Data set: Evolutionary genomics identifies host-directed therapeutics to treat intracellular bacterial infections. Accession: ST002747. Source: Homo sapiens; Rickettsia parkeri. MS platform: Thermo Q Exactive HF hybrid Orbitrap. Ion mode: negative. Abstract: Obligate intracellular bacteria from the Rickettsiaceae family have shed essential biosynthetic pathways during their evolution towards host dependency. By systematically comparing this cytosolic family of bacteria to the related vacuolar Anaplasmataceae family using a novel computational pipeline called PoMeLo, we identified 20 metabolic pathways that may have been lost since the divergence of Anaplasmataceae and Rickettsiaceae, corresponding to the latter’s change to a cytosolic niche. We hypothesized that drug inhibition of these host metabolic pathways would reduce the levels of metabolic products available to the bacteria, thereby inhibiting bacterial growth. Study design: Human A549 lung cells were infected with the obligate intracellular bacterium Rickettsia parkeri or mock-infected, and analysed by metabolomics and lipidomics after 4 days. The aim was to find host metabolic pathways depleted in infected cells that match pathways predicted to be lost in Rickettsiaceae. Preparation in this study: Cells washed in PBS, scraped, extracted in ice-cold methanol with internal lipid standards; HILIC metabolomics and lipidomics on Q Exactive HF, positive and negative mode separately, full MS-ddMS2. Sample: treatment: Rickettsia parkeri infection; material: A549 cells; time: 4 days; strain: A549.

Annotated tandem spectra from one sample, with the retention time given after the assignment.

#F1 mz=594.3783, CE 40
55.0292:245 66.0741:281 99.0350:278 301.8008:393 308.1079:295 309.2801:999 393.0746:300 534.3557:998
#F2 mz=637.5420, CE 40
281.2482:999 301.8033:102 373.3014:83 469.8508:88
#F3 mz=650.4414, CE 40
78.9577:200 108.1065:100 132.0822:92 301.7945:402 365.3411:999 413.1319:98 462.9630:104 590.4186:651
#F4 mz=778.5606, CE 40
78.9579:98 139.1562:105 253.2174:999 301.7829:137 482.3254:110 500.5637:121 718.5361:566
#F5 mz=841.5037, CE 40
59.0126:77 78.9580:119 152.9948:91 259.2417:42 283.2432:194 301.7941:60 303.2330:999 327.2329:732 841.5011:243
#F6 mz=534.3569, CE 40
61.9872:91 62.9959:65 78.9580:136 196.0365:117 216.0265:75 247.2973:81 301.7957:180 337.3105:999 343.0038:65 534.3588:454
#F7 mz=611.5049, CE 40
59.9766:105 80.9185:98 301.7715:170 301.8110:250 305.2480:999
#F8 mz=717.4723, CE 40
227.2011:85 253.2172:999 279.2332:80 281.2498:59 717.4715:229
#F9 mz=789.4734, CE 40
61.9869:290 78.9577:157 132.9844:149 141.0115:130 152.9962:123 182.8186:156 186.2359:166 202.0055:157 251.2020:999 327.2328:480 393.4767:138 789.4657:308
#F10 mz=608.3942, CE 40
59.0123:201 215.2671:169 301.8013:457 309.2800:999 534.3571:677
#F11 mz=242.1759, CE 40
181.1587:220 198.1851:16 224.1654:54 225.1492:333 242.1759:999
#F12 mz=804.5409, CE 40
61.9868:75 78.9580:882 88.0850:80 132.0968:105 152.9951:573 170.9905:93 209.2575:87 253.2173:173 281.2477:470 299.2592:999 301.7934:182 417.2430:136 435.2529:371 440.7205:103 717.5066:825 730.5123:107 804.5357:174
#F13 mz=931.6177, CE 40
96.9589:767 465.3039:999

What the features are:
F1 (594.3783): LPC 20:1, C28H56NO7P, [M+HCOO]-; lysophosphatidylcholine by its class-specific fragments. Double-bond position and branching are not determined. RT 2.6 min.
Annotated peaks: 534.3557 C27H53NO7P- (loss of C2H4O2); 309.2801 C20H37O2-
F2 (637.5420): The ion is C39H73O6-. Confidence 0.97. RT 3.0 min.
Annotated peaks: 281.2482 C18H33O2-
F3 (650.4414): Level 3: LPC 24:1 | C32H64NO7P | [M+HCOO]-. The chain is known only by its carbons and double bonds. RT 3.8 min.
Annotated peaks: 590.4186 C31H61NO7P- (loss of C2H4O2); 365.3411 C24H45O2-; 132.0822 C9H10N-
F4 (778.5606): The ion is C41H81NO10P-. Class: Glycerophospholipids. RT 3.6 min.
Annotated peaks: 482.3254 C23H49NO7P-; 253.2174 C16H29O2-
F5 (841.5037): Fragments are those of a phosphatidylglycerol (or its isomer BMP). Mass fits PG 20:4_22:6, C48H75O10P, as [M-H]-. Double-bond positions are not determined. RT 3.8 min.
Annotated peaks: 841.5011 C48H74O10P- precursor; 327.2329 C22H31O2-; 303.2330 C20H31O2-; 283.2432 C21H31-; 152.9948 C3H6O5P-; 78.9580 O3P-
F6 (534.3569): Level 3: LPE 22:1 | C27H54NO7P | [M-H]-. RT 3.4 min.
Annotated peaks: 534.3588 C27H53NO7P- precursor; 337.3105 C22H41O2-; 78.9580 O3P-
F7 (611.5049): The ion is C40H67O4-. RT 2.9 min.
Annotated peaks: 305.2480 C20H33O2-
F8 (717.4723): [M-H]- of PG 16:1_16:1, C38H71O10P (rule-based lipid annotation). RT 3.8 min.
Annotated peaks: 717.4715 C38H70O10P- precursor; 279.2332 C18H31O2-; 253.2172 C16H29O2-; 227.2011 C14H27O2-
F9 (789.4734): Lipid: PG 16:2_22:6 (C44H71O10P, [M-H]-). Chain lengths come from the fragments; sn-positions and double-bond positions are open. RT 3.6 min.
Annotated peaks: 789.4657 C44H70O10P- precursor; 327.2328 C22H31O2-; 251.2020 C16H27O2-; 152.9962 C3H6O5P-
F10 (608.3942): The ion is C30H59NO9P-. Class: Glycerophospholipids. RT 2.6 min.
Annotated peaks: 534.3571 C27H53NO7P- (loss of C3H6O2); 309.2800 C20H37O2-
F11 (242.1759): Likely formula C13H25NO3 ([M-H]-, ion C13H24NO3-). Class: Fatty Acyls. RT 3.2 min.
Annotated peaks: 242.1759 C13H24NO3- precursor; 225.1492 C13H21O3- (loss of NH3); 224.1654 C13H22NO2- (loss of H2O); 198.1851 C12H24NO- (loss of CO2); 181.1587 C12H21O- (loss of CH3NO2)
Structure candidates for C13H25NO3 [M-H]-, most likely first: 17% 13-amino-13-oxotridecanoic acid, NC(=O)CCCCCCCCCCCC(=O)O (in silico); 83% none of these
F12 (804.5409): [M-H]- of PS 36:1;O, C42H80NO11P. RT 3.8 min.
Annotated peaks: 804.5357 C42H79NO11P- precursor; 717.5066 C39H74O9P- (loss of C3H5NO2); 435.2529 C28H35O4-; 417.2430 C28H33O3-; 299.2592 C18H35O3-; 281.2477 C18H33O2-; 253.2173 C16H29O2-; 152.9951 C3H6O5P-; 78.9580 O3P-
F13 (931.6177): The ion is C54H91O8S2-. Class: Steroids and steroid derivatives. This ion alone may not settle the call. RT 3.1 min.
Annotated peaks: 465.3039 C27H45O4S-
